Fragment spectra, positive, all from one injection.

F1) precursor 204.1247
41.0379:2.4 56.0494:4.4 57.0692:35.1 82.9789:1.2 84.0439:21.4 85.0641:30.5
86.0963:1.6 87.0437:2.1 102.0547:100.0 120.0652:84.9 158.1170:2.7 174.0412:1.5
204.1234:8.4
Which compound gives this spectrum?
The ion is C9H18NO4+. RT 175 s.
Assigned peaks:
56.0494 C3H6N+
57.0692 C4H9+
84.0439 C4H6NO+
85.0641 C5H9O+
102.0547 C4H8NO2+
120.0652 C4H10NO3+
204.1234 C9H18NO4+ (precursor)

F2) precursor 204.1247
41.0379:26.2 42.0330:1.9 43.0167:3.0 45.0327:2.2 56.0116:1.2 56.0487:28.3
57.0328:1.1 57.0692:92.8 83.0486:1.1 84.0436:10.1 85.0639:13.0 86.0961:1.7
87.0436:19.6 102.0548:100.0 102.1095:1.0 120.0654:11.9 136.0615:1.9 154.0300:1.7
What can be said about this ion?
The ion is C9H18NO4+. RT 175 s.
Assigned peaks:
41.0379 C3H5+
56.0487 C3H6N+
57.0692 C4H9+
84.0436 C4H6NO+
85.0639 C5H9O+
87.0436 C4H7O2+
102.0548 C4H8NO2+
120.0654 C4H10NO3+

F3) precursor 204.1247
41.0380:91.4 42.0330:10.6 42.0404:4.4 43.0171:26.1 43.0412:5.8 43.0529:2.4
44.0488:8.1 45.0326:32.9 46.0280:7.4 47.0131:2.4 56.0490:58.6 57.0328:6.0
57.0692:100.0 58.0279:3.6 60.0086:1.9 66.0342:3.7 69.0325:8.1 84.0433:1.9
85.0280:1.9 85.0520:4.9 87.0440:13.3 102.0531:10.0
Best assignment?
The ion is C9H18NO4+. RT 175 s.
Assigned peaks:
41.0380 C3H5+
42.0330 C2H4N+
43.0171 C2H3O+
44.0488 C2H6N+
45.0326 C2H5O+
46.0280 CH4NO+
56.0490 C3H6N+
57.0328 C3H5O+
57.0692 C4H9+
69.0325 C4H5O+
87.0440 C4H7O2+

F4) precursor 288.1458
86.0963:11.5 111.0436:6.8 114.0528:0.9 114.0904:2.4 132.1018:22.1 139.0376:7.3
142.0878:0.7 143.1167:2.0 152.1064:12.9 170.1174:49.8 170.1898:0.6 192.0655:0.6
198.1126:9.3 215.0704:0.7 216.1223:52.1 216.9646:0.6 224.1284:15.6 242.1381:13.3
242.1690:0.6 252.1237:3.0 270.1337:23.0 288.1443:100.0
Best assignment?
Likely formula C13H21NO6 ([M+H]+, ion C13H22NO6+). RT 176 s.
Assigned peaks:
86.0963 C5H12N+
111.0436 C6H7O2+
114.0904 C6H12NO+
132.1018 C6H14NO2+
139.0376 C7H7O3+
152.1064 C9H14NO+
170.1174 C9H16NO2+
198.1126 C10H16NO3+
216.1223 C10H18NO4+
224.1284 C12H18NO3+
242.1381 C12H20NO4+
252.1237 C13H18NO4+
270.1337 C13H20NO5+
288.1443 C13H22NO6+ (precursor)

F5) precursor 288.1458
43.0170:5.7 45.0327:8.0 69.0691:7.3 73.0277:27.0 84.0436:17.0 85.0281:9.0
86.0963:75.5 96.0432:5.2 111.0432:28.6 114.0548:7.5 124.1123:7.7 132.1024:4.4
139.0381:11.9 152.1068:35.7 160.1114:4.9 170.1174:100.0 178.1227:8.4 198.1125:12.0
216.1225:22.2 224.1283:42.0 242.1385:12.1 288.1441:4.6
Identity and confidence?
Likely formula C13H21NO6 ([M+H]+, ion C13H22NO6+). RT 176 s.
Assigned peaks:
43.0170 C2H3O+
45.0327 C2H5O+
69.0691 C5H9+
73.0277 C3H5O2+
84.0436 C4H6NO+
85.0281 C4H5O2+
86.0963 C5H12N+
96.0432 C5H6NO+
111.0432 C6H7O2+
114.0548 C5H8NO2+
124.1123 C8H14N+
132.1024 C6H14NO2+
139.0381 C7H7O3+
152.1068 C9H14NO+
160.1114 C11H14N+
170.1174 C9H16NO2+
178.1227 C11H16NO+
198.1125 C10H16NO3+
216.1225 C10H18NO4+
224.1283 C12H18NO3+
242.1385 C12H20NO4+
288.1441 C13H22NO6+ (precursor)

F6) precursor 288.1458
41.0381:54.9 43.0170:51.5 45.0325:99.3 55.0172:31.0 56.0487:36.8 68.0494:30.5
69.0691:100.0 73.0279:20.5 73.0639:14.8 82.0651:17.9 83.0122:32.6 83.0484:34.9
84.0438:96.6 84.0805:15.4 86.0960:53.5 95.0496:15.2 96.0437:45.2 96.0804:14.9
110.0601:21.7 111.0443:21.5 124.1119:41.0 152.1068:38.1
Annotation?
Likely formula C13H21NO6 ([M+H]+, ion C13H22NO6+). Class: Carboxylic acids and derivatives. RT 176 s.
Assigned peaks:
41.0381 C3H5+
43.0170 C2H3O+
45.0325 C2H5O+
55.0172 C3H3O+
56.0487 C3H6N+
68.0494 C4H6N+
69.0691 C5H9+
73.0279 C3H5O2+
73.0639 C4H9O+
82.0651 C5H8N+
83.0122 C4H3O2+
83.0484 C5H7O+
84.0438 C4H6NO+
84.0805 C5H10N+
86.0960 C5H12N+
95.0496 C6H7O+
96.0437 C5H6NO+
96.0804 C6H10N+
110.0601 C6H8NO+
111.0443 C6H7O2+
124.1119 C8H14N+
152.1068 C9H14NO+

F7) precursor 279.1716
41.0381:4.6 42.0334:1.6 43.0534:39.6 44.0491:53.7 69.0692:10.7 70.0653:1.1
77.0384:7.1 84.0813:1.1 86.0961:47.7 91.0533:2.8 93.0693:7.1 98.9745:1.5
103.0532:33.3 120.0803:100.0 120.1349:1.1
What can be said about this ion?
[M+H]+ of H-Leu-Phe-OH (C15H22N2O3); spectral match. CC(C)CC(N)C(=O)NC(Cc1ccccc1)C(=O)O Regioisomers cannot be ruled out by MS2. RT 176 s.
Assigned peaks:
41.0381 C3H5+
43.0534 C3H7+
44.0491 C2H6N+
69.0692 C5H9+
86.0961 C5H12N+
103.0532 C8H7+
120.0803 C8H10N+

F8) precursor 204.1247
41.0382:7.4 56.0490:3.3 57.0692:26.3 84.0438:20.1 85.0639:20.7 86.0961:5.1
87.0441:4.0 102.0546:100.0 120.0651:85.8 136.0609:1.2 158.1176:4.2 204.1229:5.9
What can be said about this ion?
The ion is C9H18NO4+. RT 176 s.
Assigned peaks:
41.0382 C3H5+
57.0692 C4H9+
84.0438 C4H6NO+
85.0639 C5H9O+
86.0961 C5H12N+
87.0441 C4H7O2+
102.0546 C4H8NO2+
120.0651 C4H10NO3+
158.1176 C8H16NO2+
204.1229 C9H18NO4+ (precursor)

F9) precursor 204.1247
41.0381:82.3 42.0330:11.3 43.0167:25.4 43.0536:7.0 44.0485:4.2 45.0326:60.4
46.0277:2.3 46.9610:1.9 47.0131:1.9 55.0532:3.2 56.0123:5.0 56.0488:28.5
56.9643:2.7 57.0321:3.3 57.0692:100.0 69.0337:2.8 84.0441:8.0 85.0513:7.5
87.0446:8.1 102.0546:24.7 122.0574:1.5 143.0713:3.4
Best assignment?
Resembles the [M+H]+ spectrum of Pivagabine (CC(C)(C)C(=O)NCCCC(=O)O, m/z 188.1281); the precursor differs by +O. Ion C9H18NO4+, neutral C9H17NO4. The link is tentative. RT 177 s.
Assigned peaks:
41.0381 C3H5+
43.0167 C2H3O+
45.0326 C2H5O+
57.0692 C4H9+
69.0337 C4H5O+
87.0446 C4H7O2+
102.0546 C4H8NO2+

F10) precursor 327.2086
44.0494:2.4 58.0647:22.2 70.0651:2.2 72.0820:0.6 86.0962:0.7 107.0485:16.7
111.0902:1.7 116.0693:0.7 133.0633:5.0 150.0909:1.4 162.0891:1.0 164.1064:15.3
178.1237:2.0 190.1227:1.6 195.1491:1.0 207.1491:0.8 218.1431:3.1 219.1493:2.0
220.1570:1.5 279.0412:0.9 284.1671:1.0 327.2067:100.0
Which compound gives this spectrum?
The ion is C20H27N2O2+. RT 177 s.
Assigned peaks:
44.0494 C2H6N+
58.0647 C3H8N+
70.0651 C4H8N+
107.0485 C7H7O+
111.0902 C6H11N2+
133.0633 C9H9O+
150.0909 C9H12NO+
164.1064 C10H14NO+
190.1227 C12H16NO+
195.1491 C11H19N2O+
219.1493 C13H19N2O+
327.2067 C20H27N2O2+ (precursor)

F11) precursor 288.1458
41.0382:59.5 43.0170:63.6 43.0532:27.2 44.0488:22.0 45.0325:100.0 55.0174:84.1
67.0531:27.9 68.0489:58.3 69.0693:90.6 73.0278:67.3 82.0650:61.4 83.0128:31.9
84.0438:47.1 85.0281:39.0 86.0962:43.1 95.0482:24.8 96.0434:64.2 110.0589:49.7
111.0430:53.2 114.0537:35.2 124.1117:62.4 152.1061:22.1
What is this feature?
Likely formula C13H21NO6 ([M+H]+, ion C13H22NO6+). Class: Carboxylic acids and derivatives. RT 178 s.
Assigned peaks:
41.0382 C3H5+
43.0170 C2H3O+
43.0532 C3H7+
44.0488 C2H6N+
45.0325 C2H5O+
55.0174 C3H3O+
67.0531 C5H7+
68.0489 C4H6N+
69.0693 C5H9+
73.0278 C3H5O2+
82.0650 C5H8N+
83.0128 C4H3O2+
84.0438 C4H6NO+
85.0281 C4H5O2+
86.0962 C5H12N+
95.0482 C6H7O+
96.0434 C5H6NO+
110.0589 C6H8NO+
111.0430 C6H7O2+
114.0537 C5H8NO2+
124.1117 C8H14N+
152.1061 C9H14NO+

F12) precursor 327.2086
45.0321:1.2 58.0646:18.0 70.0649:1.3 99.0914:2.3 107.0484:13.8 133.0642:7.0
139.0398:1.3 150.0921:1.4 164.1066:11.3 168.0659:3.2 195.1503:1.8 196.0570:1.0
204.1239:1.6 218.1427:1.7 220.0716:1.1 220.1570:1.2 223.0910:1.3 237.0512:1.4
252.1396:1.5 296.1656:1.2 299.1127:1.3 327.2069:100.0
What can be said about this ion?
The ion is C20H27N2O2+. RT 179 s.
Assigned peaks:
58.0646 C3H8N+
70.0649 C4H8N+
99.0914 C5H11N2+
107.0484 C7H7O+
133.0642 C9H9O+
164.1066 C10H14NO+
296.1656 C19H22NO2+
327.2069 C20H27N2O2+ (precursor)

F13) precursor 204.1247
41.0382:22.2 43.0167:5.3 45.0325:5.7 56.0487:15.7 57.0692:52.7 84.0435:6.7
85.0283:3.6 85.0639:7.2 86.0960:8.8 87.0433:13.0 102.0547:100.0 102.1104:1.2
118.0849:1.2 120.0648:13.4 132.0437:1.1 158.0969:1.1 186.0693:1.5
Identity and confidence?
The ion is C9H18NO4+. RT 179 s.
Assigned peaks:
41.0382 C3H5+
43.0167 C2H3O+
45.0325 C2H5O+
56.0487 C3H6N+
57.0692 C4H9+
84.0435 C4H6NO+
85.0639 C5H9O+
86.0960 C5H12N+
87.0433 C4H7O2+
102.0547 C4H8NO2+
120.0648 C4H10NO3+

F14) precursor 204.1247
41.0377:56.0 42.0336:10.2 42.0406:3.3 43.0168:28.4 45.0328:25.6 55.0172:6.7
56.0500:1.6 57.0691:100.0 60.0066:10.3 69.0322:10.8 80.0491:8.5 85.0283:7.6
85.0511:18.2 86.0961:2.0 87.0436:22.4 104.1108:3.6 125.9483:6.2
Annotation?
The ion is C9H18NO4+. RT 179 s.
Assigned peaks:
41.0377 C3H5+
42.0336 C2H4N+
43.0168 C2H3O+
45.0328 C2H5O+
55.0172 C3H3O+
57.0691 C4H9+
69.0322 C4H5O+
80.0491 C5H6N+
85.0283 C4H5O2+
87.0436 C4H7O2+

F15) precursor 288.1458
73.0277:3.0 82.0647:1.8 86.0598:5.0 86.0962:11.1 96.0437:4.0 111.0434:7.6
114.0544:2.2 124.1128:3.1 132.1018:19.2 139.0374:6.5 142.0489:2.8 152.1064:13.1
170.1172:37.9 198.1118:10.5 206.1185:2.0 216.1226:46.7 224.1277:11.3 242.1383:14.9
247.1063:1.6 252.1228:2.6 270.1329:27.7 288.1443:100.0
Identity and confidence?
Likely formula C13H21NO6 ([M+H]+, ion C13H22NO6+). Class: Carboxylic acids and derivatives. RT 180 s.
Assigned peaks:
73.0277 C3H5O2+
86.0598 C4H8NO+
86.0962 C5H12N+
96.0437 C5H6NO+
111.0434 C6H7O2+
114.0544 C5H8NO2+
124.1128 C8H14N+
132.1018 C6H14NO2+
139.0374 C7H7O3+
142.0489 C6H8NO3+
152.1064 C9H14NO+
170.1172 C9H16NO2+
198.1118 C10H16NO3+
216.1226 C10H18NO4+
224.1277 C12H18NO3+
242.1383 C12H20NO4+
252.1228 C13H18NO4+
270.1329 C13H20NO5+
288.1443 C13H22NO6+ (precursor)

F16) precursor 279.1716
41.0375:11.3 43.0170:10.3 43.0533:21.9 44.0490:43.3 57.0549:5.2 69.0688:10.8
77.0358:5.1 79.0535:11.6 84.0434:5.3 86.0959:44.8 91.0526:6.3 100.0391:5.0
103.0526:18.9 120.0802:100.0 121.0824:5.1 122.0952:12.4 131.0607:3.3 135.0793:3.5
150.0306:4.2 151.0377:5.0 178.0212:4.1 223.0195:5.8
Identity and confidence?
[M+H]+ of C15H22N2O3. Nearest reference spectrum H-Leu-Phe-OH, CC(C)CC(N)C(=O)NC(Cc1ccccc1)C(=O)O; the fit is partial, so an isomer is as likely. RT 181 s.
Assigned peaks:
41.0375 C3H5+
43.0533 C3H7+
44.0490 C2H6N+
69.0688 C5H9+
86.0959 C5H12N+
120.0802 C8H10N+

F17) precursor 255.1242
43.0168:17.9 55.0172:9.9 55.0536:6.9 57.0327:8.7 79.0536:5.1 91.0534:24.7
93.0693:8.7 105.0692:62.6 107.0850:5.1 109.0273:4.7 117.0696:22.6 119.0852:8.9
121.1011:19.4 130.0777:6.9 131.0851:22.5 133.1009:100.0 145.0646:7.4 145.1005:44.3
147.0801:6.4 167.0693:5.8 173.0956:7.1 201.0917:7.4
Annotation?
Likely formula C13H18O5 ([M+H]+, ion C13H19O5+). RT 183 s.
Assigned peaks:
43.0168 C2H3O+
55.0172 C3H3O+
55.0536 C4H7+
57.0327 C3H5O+
79.0536 C6H7+
91.0534 C7H7+
93.0693 C7H9+
105.0692 C8H9+
107.0850 C8H11+
109.0273 C6H5O2+
117.0696 C9H9+
119.0852 C9H11+
121.1011 C9H13+
131.0851 C10H11+
133.1009 C10H13+
145.0646 C10H9O+
145.1005 C11H13+
147.0801 C10H11O+
167.0693 C9H11O3+
173.0956 C12H13O+
201.0917 C13H13O2+

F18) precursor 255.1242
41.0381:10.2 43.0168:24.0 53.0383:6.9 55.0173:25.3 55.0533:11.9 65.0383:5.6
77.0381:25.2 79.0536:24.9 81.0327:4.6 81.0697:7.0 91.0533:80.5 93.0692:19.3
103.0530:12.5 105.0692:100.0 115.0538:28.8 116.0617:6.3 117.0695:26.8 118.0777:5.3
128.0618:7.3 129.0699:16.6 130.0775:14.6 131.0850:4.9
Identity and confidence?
Likely formula C13H18O5 ([M+H]+, ion C13H19O5+). RT 183 s.
Assigned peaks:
41.0381 C3H5+
43.0168 C2H3O+
53.0383 C4H5+
55.0173 C3H3O+
55.0533 C4H7+
65.0383 C5H5+
77.0381 C6H5+
79.0536 C6H7+
81.0327 C5H5O+
81.0697 C6H9+
91.0533 C7H7+
93.0692 C7H9+
103.0530 C8H7+
105.0692 C8H9+
115.0538 C9H7+
117.0695 C9H9+
129.0699 C10H9+
130.0775 C10H10+•
131.0850 C10H11+

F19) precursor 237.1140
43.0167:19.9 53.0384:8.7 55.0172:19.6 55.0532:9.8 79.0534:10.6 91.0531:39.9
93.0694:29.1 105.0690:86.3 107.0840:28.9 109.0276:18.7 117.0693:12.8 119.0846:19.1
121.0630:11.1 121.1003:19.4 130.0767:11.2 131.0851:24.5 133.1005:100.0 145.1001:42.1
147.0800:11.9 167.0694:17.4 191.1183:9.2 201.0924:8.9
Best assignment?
Likely formula C13H16O4 ([M+H]+, ion C13H17O4+). RT 183 s.
Assigned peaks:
43.0167 C2H3O+
53.0384 C4H5+
55.0172 C3H3O+
55.0532 C4H7+
79.0534 C6H7+
91.0531 C7H7+
93.0694 C7H9+
105.0690 C8H9+
109.0276 C6H5O2+
117.0693 C9H9+
119.0846 C9H11+
121.1003 C9H13+
130.0767 C10H10+•
131.0851 C10H11+
133.1005 C10H13+
145.1001 C11H13+
147.0800 C10H11O+
167.0694 C9H11O3+

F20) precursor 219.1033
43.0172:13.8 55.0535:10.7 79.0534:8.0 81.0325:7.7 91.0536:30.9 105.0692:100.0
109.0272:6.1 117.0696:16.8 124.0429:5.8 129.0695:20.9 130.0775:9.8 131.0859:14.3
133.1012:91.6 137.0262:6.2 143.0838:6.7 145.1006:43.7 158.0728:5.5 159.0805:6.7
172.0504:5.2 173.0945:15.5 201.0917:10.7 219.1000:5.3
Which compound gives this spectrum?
The ion is C13H15O3+. RT 185 s.
Assigned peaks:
43.0172 C2H3O+
55.0535 C4H7+
79.0534 C6H7+
81.0325 C5H5O+
91.0536 C7H7+
105.0692 C8H9+
109.0272 C6H5O2+
117.0696 C9H9+
129.0695 C10H9+
131.0859 C10H11+
133.1012 C10H13+
145.1006 C11H13+
159.0805 C11H11O+
173.0945 C12H13O+
201.0917 C13H13O2+
219.1000 C13H15O3+ (precursor)

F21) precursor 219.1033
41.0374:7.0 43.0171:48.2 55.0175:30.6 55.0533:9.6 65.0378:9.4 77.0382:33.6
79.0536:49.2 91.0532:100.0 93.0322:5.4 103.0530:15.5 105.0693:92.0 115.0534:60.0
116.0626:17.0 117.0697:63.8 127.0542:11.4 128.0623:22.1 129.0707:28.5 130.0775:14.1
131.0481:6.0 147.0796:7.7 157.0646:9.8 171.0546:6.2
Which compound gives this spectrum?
The ion is C13H15O3+. RT 185 s.
Assigned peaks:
41.0374 C3H5+
43.0171 C2H3O+
55.0175 C3H3O+
55.0533 C4H7+
65.0378 C5H5+
77.0382 C6H5+
79.0536 C6H7+
91.0532 C7H7+
93.0322 C6H5O+
103.0530 C8H7+
105.0693 C8H9+
115.0534 C9H7+
116.0626 C9H8+•
117.0697 C9H9+
127.0542 C10H7+
128.0623 C10H8+•
130.0775 C10H10+•
131.0481 C9H7O+
147.0796 C10H11O+
157.0646 C11H9O+

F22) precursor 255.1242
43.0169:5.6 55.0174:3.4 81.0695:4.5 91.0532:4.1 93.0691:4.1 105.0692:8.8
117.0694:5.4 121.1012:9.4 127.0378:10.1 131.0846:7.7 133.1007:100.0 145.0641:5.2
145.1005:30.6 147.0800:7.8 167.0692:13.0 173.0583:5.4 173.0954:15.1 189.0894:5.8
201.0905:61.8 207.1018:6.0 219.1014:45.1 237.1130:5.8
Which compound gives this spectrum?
Likely formula C13H18O5 ([M+H]+, ion C13H19O5+). RT 185 s.
Assigned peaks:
43.0169 C2H3O+
81.0695 C6H9+
91.0532 C7H7+
93.0691 C7H9+
105.0692 C8H9+
117.0694 C9H9+
121.1012 C9H13+
127.0378 C6H7O3+
131.0846 C10H11+
133.1007 C10H13+
145.0641 C10H9O+
145.1005 C11H13+
147.0800 C10H11O+
167.0692 C9H11O3+
173.0583 C11H9O2+
173.0954 C12H13O+
189.0894 C12H13O2+
201.0905 C13H13O2+
207.1018 C12H15O3+
219.1014 C13H15O3+
237.1130 C13H17O4+

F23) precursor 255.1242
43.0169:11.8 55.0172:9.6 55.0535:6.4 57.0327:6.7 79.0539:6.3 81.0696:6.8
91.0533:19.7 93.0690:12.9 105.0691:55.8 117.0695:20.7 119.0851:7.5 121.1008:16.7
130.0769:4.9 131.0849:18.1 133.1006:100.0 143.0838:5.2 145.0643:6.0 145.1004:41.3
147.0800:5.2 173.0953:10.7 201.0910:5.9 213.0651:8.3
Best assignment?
Likely formula C13H18O5 ([M+H]+, ion C13H19O5+). RT 185 s.
Assigned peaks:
43.0169 C2H3O+
55.0172 C3H3O+
55.0535 C4H7+
57.0327 C3H5O+
79.0539 C6H7+
81.0696 C6H9+
91.0533 C7H7+
93.0690 C7H9+
105.0691 C8H9+
117.0695 C9H9+
119.0851 C9H11+
121.1008 C9H13+
131.0849 C10H11+
133.1006 C10H13+
145.0643 C10H9O+
145.1004 C11H13+
147.0800 C10H11O+
173.0953 C12H13O+
201.0910 C13H13O2+

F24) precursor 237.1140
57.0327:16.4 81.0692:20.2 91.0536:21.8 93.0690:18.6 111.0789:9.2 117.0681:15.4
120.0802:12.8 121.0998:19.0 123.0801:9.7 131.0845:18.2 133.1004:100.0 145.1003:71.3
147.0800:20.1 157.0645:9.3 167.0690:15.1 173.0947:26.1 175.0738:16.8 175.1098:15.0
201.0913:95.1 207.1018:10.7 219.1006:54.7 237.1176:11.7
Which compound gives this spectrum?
Ion C13H17O4+; neutral C13H16O4, RDBE 6; structure open. RT 186 s.
Assigned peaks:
57.0327 C3H5O+
81.0692 C6H9+
91.0536 C7H7+
93.0690 C7H9+
121.0998 C9H13+
123.0801 C8H11O+
131.0845 C10H11+
133.1004 C10H13+
145.1003 C11H13+
147.0800 C10H11O+
157.0645 C11H9O+
167.0690 C9H11O3+
173.0947 C12H13O+
175.0738 C11H11O2+
201.0913 C13H13O2+
207.1018 C12H15O3+
219.1006 C13H15O3+

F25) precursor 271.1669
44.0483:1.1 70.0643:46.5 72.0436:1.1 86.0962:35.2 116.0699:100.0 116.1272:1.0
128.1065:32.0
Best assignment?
Likely formula C13H22N2O4 ([M+H]+, ion C13H23N2O4+). RT 186 s.
Assigned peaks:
70.0643 C4H8N+
86.0962 C5H12N+
116.0699 C5H10NO2+
128.1065 C7H14NO+
Candidates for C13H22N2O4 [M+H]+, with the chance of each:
CC(=O)NC(CC(C)C)C(=O)N1CCCC1C(=O)O (0.10)
CCC(C)C(NC(C)=O)C(=O)N1CCCC1C(=O)O (in silico) (0.07)
something else (0.83)

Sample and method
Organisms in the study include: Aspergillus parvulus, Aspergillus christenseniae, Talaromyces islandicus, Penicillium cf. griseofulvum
Instrument: 6545 Q-TOF LC/MS
Data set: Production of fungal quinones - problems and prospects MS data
